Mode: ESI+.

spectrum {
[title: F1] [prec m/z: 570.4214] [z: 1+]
	57.0707 [28] C4H9+
	71.0862 [31] C5H11+
	74.0971 [100]
	89.0602 [21] C4H9O2+
	93.0704 [6] C7H9+
	133.0863 [14] C6H13O3+
	140.8461 [5]
	227.2006 [91] C14H27O2+
	287.0936 [5]
	393.2778 [5]
}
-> The ion is C28H60NO10+. Elutes at 10.2 min.

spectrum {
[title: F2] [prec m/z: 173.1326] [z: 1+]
	55.0548 [6] C4H7+
	57.0705 [10] C4H9+
	69.0703 [6] C5H9+
	71.0859 [8] C5H11+
	90.9036 [5]
	100.1123 [7]
	103.0757 [20]
	117.0698 [8] C9H9+
	117.0908 [8]
	131.0856 [36] C10H11+
	131.9294 [6]
	145.0648 [8]
	145.0765 [5]
	145.1012 [34] C11H13+
	149.9402 [10]
	158.0723 [7]
	158.1090 [22] C12H14+•
	173.1322 [100] C13H17+ precursor
}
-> The ion is C13H17+. Elutes at 10.2 min.

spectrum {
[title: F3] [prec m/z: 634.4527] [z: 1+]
	57.0706 [20] C4H9+
	71.0861 [39] C5H11+
	74.0970 [27]
	85.1016 [17] C6H13+
	87.0447 [14] C4H7O2+
	89.0602 [100] C4H9O2+
	119.0861 [4] C9H11+
	121.0649 [20] C8H9O+
	130.0864 [4]
	133.0860 [51] C6H13O3+
	135.0806 [7] C9H11O+
	147.0806 [11] C10H11O+
	149.0963 [7] C10H13O+
	165.0902 [9]
	177.1118 [8] C8H17O4+
	247.2058 [21] C17H27O+
	291.2317 [20] C19H31O2+
	303.3258 [4]
}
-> The ion is C33H64NO10+. Elutes at 10.3 min.

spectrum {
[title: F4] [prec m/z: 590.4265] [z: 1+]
	57.0705 [19] C4H9+
	71.0862 [39] C5H11+
	74.0970 [39]
	85.1017 [25] C6H13+
	87.0447 [11] C4H7O2+
	89.0602 [100]
	93.0706 [3]
	121.0649 [23] C8H9O+
	133.0860 [46]
	147.0804 [10] C10H11O+
	149.0961 [6] C10H13O+
	163.1116 [4]
	165.0911 [14] C10H13O2+
	177.1122 [9]
	216.9174 [10]
	247.2058 [23] C17H27O+
	291.2318 [22] C19H31O2+
	303.3172 [3]
}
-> The ion is C31H60NO9+. Class: Phenol ethers. Elutes at 10.3 min.

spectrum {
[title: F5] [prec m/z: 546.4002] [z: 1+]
	57.0706 [28] C4H9+
	71.0861 [44] C5H11+
	74.0970 [77]
	85.1016 [29] C6H13+
	87.0445 [10] C4H7O2+
	89.0602 [100]
	93.0703 [7] C7H9+
	121.0650 [31] C8H9O+
	133.0861 [57]
	135.0809 [8] C9H11O+
	147.0803 [12] C10H11O+
	149.0961 [6] C10H13O+
	165.0908 [19] C10H13O2+
	177.1122 [13]
	209.1171 [8] C12H17O3+
	217.1107 [16] C13H15NO2+•
	247.2056 [26] C17H27O+
	291.2322 [20] C19H31O2+
}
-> The ion is C29H56NO8+. Class: Phenol ethers. Elutes at 10.3 min.

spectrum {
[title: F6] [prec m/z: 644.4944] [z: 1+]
	57.0705 [4] C4H9+
	74.0970 [22]
	87.0445 [9] C4H7O2+
	89.0602 [100] C4H9O2+
	133.0860 [52] C6H13O3+
	177.1117 [12] C8H17O4+
}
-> The ion is C32H70NO11+. Elutes at 10.3 min.

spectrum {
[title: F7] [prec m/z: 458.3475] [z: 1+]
	57.0706 [33] C4H9+
	71.0862 [59] C5H11+
	74.0970 [100]
	85.1016 [33] C6H13+
	89.0601 [98]
	93.0707 [9] C7H9+
	107.0858 [8] C8H11+
	121.0649 [70] C8H9O+
	133.0864 [51]
	147.0798 [9]
	165.0909 [36] C10H13O2+
	177.1110 [9]
	209.1175 [16] C12H17O3+
	217.0910 [26]
	247.2054 [18] C17H27O+
	291.2313 [13]
	303.3219 [9]
	315.1806 [30] C16H27O6+
}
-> The ion is C25H48NO6+. Class: Benzene and substituted derivatives. Elutes at 10.3 min.

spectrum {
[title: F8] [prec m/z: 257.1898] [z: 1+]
	95.0860 [28] C7H11+
	107.0862 [16] C8H11+
	119.0859 [14] C9H11+
	123.0806 [26] C8H11O+
	131.0856 [50] C10H11+
	133.1011 [22] C10H13+
	135.1168 [43] C10H15+
	145.1013 [42] C11H13+
	159.1165 [18] C12H15+
	161.1324 [33] C12H17+
	171.1168 [19] C13H15+
	173.1326 [78] C13H17+
	183.1169 [14] C14H15+
	187.1485 [14] C14H19+
	197.1328 [15] C15H17+
	201.1276 [21] C14H17O+
	215.1792 [22] C16H23+
	257.1902 [100] C18H25O+ precursor
}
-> The ion is C18H25O+. Elutes at 10.3 min.

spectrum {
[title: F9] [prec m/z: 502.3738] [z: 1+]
	57.0706 [21] C4H9+
	71.0862 [25] C5H11+
	74.0970 [100]
	85.1015 [15] C6H13+
	89.0603 [46]
	91.0550 [5] C7H7+
	101.9603 [5]
	121.0652 [27] C8H9O+
	133.0860 [23]
	135.0806 [6] C9H11O+
	147.0807 [8] C10H11O+
	149.0956 [7] C10H13O+
	163.1119 [7] C11H15O+
	165.0911 [15] C10H13O2+
	247.2052 [10]
	291.2306 [12]
}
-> The ion is C27H52NO7+. Elutes at 10.3 min.

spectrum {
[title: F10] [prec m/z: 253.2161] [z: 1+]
	55.0549 [18] C4H7+
	57.0706 [51] C4H9+
	67.0548 [24] C5H7+
	69.0705 [42] C5H9+
	71.0498 [52] C4H7O+
	71.0863 [27] C5H11+
	81.0705 [38] C6H9+
	83.0862 [33] C6H11+
	85.1017 [14] C6H13+
	95.0859 [58] C7H11+
	97.1015 [15] C7H13+
	109.1014 [35] C8H13+
	123.1168 [21] C9H15+
	137.1328 [17] C10H17+
	197.1329 [12]
	211.1482 [25]
	218.0925 [15]
	225.2213 [100] C15H29O+
}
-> The ion is C16H29O2+. Elutes at 10.3 min.

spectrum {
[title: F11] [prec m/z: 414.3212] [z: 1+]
	55.9987 [3]
	57.0706 [14] C4H9+
	60.0449 [3]
	64.9923 [3]
	74.0970 [100]
	85.1020 [4] C6H13+
	89.0600 [6]
	121.0650 [7] C8H9O+
	133.1004 [4]
	165.0916 [5] C10H13O2+
	216.8934 [6]
	216.9205 [12]
	271.1550 [4]
	303.3275 [7]
}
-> The ion is C23H44NO5+. Elutes at 10.4 min.

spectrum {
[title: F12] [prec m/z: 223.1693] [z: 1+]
	57.0705 [9] C4H9+
	69.0703 [3] C5H9+
	71.0497 [4] C4H7O+
	81.0703 [5] C6H9+
	85.0651 [3] C5H9O+
	93.0701 [5] C7H9+
	95.0858 [4] C7H11+
	97.0656 [3] C6H9O+
	107.0857 [6] C8H11+
	109.1012 [3] C8H13+
	121.1012 [5] C9H13+
	149.0961 [4] C10H13O+
	153.0908 [4] C9H13O2+
	163.1118 [3] C11H15O+
	167.1064 [10] C10H15O2+
	181.1221 [4] C11H17O2+
	195.1171 [3]
	223.1693 [100] C14H23O2+ precursor
}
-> The ion is C14H23O2+. Elutes at 10.4 min.

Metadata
Source given for the study: environmental samples
Mass spectrometer: Q Exactive HF
Preparation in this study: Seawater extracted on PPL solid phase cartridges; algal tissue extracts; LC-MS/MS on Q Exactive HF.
Run details: setting: kelp forest site 1; material: seawater dissolved organic matter; extract: PPL solid phase extraction; water position: Benthos
Project: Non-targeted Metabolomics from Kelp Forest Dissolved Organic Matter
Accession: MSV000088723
